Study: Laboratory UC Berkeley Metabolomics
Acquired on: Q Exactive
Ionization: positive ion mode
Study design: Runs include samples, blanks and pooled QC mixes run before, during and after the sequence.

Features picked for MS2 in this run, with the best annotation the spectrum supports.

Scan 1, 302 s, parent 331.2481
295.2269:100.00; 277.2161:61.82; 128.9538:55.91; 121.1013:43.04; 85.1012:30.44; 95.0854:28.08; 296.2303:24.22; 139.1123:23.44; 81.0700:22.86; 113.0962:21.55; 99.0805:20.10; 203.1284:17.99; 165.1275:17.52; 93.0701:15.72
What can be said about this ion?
Likely formula C18H34O5 ([M+H]+, ion C18H35O5+).
Peak assignments: 81.0700 = C6H9+; 85.1012 = C6H13+; 93.0701 = C7H9+; 95.0854 = C7H11+; 99.0805 = C6H11O+; 113.0962 = C7H13O+; 121.1013 = C9H13+; 139.1123 = C9H15O+; 165.1275 = C11H17O+; 203.1284 = C10H19O4+; 277.2161 = C18H29O2+ (loss of 3 H2O); 295.2269 = C18H31O3+ (loss of 2 H2O)

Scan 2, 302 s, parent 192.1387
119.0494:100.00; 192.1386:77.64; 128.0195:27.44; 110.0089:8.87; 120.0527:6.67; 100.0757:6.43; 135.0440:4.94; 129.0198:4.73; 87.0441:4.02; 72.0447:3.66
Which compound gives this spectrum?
The ion is C12H18NO+. Likely class: Benzene and substituted derivatives.
Peak assignments: 100.0757 = C5H10NO+ (loss of C7H8); 119.0494 = C8H7O+ (loss of C4H11N); 192.1386 = precursor

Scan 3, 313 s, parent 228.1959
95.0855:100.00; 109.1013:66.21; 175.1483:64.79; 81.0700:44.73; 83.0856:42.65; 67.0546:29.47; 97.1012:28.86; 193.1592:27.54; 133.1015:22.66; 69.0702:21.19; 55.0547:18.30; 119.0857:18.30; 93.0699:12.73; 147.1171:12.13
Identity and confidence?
The ion is C13H26NO2+. Likely class: Fatty Acyls.
Peak assignments: 55.0547 = C4H7+; 67.0546 = C5H7+; 69.0702 = C5H9+; 81.0700 = C6H9+; 83.0856 = C6H11+; 93.0699 = C7H9+; 95.0855 = C7H11+; 97.1012 = C7H13+; 109.1013 = C8H13+; 119.0857 = C9H11+; 133.1015 = C10H13+ (loss of C3H13NO2); 147.1171 = C11H15+ (loss of C2H11NO2); 175.1483 = C13H19+ (loss of 2 H2O + NH3); 193.1592 = C13H21O+ (loss of H2O + NH3)

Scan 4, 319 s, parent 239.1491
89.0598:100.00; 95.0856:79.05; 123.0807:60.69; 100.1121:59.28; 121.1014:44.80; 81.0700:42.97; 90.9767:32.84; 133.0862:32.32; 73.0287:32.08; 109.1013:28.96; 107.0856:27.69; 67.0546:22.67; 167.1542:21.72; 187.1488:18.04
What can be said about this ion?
Likely formula C10H22O6 ([M+H]+, ion C10H23O6+).
Peak assignments: 67.0546 = C5H7+; 73.0287 = C3H5O2+; 81.0700 = C6H9+; 89.0598 = C4H9O2+; 95.0856 = C7H11+; 107.0856 = C8H11+; 109.1013 = C8H13+; 121.1014 = C9H13+; 123.0807 = C8H11O+; 133.0862 = C6H13O3+
Chance of each structure for C10H22O6 [M+H]+: pentaethylene glycol, OCCOCCOCCOCCOCCO: 0.10; other: 0.90

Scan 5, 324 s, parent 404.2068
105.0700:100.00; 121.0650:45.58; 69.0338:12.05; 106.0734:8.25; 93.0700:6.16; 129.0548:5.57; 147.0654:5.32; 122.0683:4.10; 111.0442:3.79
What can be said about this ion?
Likely formula C22H26O6 ([M+NH4]+, ion C22H30NO6+).
Peak assignments: 69.0338 = C4H5O+; 93.0700 = C7H9+; 105.0700 = C8H9+; 121.0650 = C8H9O+; 129.0548 = C6H9O3+; 147.0654 = C6H11O4+
Chance of each structure for C22H26O6 [M+NH4]+: Cc1ccc(C2OC3COC(c4ccc(C)cc4)OC3C(C(O)CO)O2)cc1: 0.47; Cc1ccc(C2OCC(C(O)C(O)C3COC(c4ccc(C)cc4)O3)O2)cc1: 0.09; Cc1ccccc1C1OC2COC(c3ccccc3C)OC2C(C(O)CO)O1: 0.04; Cc1ccc(C2OCC(C3OC(c4ccc(C)cc4)OC3C(O)CO)O2)cc1: 0.03; other: 0.37

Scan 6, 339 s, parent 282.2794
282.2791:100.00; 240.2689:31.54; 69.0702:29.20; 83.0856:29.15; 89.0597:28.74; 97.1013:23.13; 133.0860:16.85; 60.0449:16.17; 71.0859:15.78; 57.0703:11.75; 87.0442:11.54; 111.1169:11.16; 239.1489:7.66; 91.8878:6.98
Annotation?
The ion is C18H36NO+.
Peak assignments: 57.0703 = C4H9+; 60.0449 = C2H6NO+; 69.0702 = C5H9+; 71.0859 = C5H11+; 83.0856 = C6H11+; 97.1013 = C7H13+; 111.1169 = C8H15+; 240.2689 = C16H34N+ (loss of C2H2O); 282.2791 = precursor
Chance of each structure: N-[(2S,3R)-3-hydroxyhexadecan-2-yl]acetamide, CCCCCCCCCCCCCC(O)C(C)NC(C)=O as [M+H-H2O]+: 0.32; N-[(E)-hexadec-2-enyl]acetamide, CCCCCCCCCCCCCC=CCNC(C)=O as [M+H]+: 0.04; other: 0.64

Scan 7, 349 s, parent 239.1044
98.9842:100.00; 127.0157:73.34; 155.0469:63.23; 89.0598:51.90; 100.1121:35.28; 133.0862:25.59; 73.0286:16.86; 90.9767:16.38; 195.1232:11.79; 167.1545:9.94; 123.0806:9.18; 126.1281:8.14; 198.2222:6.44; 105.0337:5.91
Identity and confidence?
Likely formula C9H19O5P ([M+H]+, ion C9H20O5P+). Likely class: Organic phosphoric acids and derivatives.
Peak assignments: 73.0286 = C3H5O2+; 89.0598 = C4H9O2+; 98.9842 = H4O4P+; 105.0337 = C7H5O+; 123.0806 = C8H11O+; 127.0157 = C2H8O4P+; 155.0469 = C4H12O4P+ (loss of C5H8O)
Chance of each structure for C9H19O5P [M+H]+: CCOP(=O)(OCC)OCC=C(C)CO (in silico): 0.13; other: 0.87

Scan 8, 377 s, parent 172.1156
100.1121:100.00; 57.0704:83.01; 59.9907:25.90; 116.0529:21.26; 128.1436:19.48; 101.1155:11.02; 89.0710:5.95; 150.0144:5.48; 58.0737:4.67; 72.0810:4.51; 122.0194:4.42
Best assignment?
The ion is C9H18NS+. Likely class: Isothiocyanates. May be an in-source fragment.
Peak assignments: 57.0704 = C4H9+; 59.9907 = CH2NS+; 72.0810 = C4H10N+; 100.1121 = C6H14N+ (loss of C3H4S); 116.0529 = C5H10NS+ (loss of C4H8); 128.1436 = C8H18N+ (loss of CS)

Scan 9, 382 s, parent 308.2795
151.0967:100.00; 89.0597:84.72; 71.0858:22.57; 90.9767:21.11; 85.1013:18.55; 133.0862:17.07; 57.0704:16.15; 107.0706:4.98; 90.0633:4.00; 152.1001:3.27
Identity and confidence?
Likely formula C16H34O4 ([M+NH4]+, ion C16H38NO4+).
Peak assignments: 57.0704 = C4H9+; 71.0858 = C5H11+; 85.1013 = C6H13+; 107.0706 = C4H11O3+; 151.0967 = C6H15O4+
Chance of each structure for C16H34O4 [M+NH4]+: 2-[2-(2-decoxyethoxy)ethoxy]ethanol, CCCCCCCCCCOCCOCCOCCO: 0.49; 2-[2-[2-(8-methylnonoxy)ethoxy]ethoxy]ethanol, CC(C)CCCCCCCOCCOCCOCCO: 0.14; 2-[2-[2-(3-methylnonoxy)ethoxy]ethoxy]ethanol, CCCCCCC(C)CCOCCOCCOCCO: 0.06; 2-[2-[2-(7-methylnonoxy)ethoxy]ethoxy]ethanol, CCC(C)CCCCCCOCCOCCOCCO: 0.04; other: 0.27

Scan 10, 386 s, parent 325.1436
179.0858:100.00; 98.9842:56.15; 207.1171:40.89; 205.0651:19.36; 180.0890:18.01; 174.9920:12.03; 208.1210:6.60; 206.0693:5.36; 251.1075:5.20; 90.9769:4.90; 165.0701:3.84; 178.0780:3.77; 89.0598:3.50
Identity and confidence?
Likely formula C20H20O4 ([M+H]+, ion C20H21O4+).
Peak assignments: 179.0858 = C14H11+; 205.0651 = C15H9O+; 207.1171 = C16H15+; 251.1075 = C17H15O2+ (loss of C3H6O2)
Chance of each structure for C20H20O4 [M+H]+: ethyl 9-(2-ethoxy-2-oxoethyl)fluorene-9-carboxylate, CCOC(=O)CC1(C(=O)OCC)c2ccccc2-c2ccccc21: 0.20; CCOC(=O)C1(C(=O)OCC)Cc2ccccc2-c2ccccc21 (in silico): 0.07; diethyl 2-(9H-fluoren-9-yl)propanedioate, CCOC(=O)C(C(=O)OCC)C1c2ccccc2-c2ccccc21: 0.05; other: 0.68

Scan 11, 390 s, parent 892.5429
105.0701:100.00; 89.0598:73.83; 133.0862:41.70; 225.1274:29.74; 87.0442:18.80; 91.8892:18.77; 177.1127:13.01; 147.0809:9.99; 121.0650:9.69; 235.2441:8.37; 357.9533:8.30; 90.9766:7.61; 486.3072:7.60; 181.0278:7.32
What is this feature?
Likely formula C48H74O14 ([M+NH4]+, ion C48H78NO14+). Likely class: Benzene and substituted derivatives.
Peak assignments: 87.0442 = C4H7O2+; 105.0701 = C8H9+; 121.0650 = C8H9O+; 147.0809 = C10H11O+; 225.1274 = C16H17O+; 486.3072 = C25H44NO8+
Chance of each structure for C48H74O14 [M+NH4]+: CC(c1ccccc1)c1ccc(OCCOCCOCCOCCOCCOCCOCCOCCOCCOCCOCCOCCOCCO)c(C(C)c2ccccc2)c1: 0.30; other: 0.70

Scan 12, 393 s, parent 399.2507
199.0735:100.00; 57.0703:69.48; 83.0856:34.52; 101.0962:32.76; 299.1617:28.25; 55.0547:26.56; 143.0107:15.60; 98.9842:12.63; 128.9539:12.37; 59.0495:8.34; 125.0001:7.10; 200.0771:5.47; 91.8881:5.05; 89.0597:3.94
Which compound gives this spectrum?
C18H39O7P, seen as [M+H]+; assigned to Tri(butoxyethyl)phosphate, CCCCOCCOP(=O)(OCCOCCCC)OCCOCCCC. Likely class: Organic phosphoric acids and derivatives.
Peak assignments: 55.0547 = C4H7+; 57.0703 = C4H9+ from *CCCC; 59.0495 = C3H7O+; 83.0856 = C6H11+; 98.9842 = H4O4P+; 101.0962 = C6H13O+ from *CCOCCCC; 125.0001 = C2H6O4P+; 143.0107 = C2H8O5P+; 199.0735 = C6H16O5P+; 299.1617 = C12H28O6P+ from *OP(=O)(OCCOCCCC)OCCOCCCC
Chance of each structure for C18H39O7P [M+H]+: Tri(butoxyethyl)phosphate, CCCCOCCOP(=O)(OCCOCCCC)OCCOCCCC: 0.96; other: 0.04
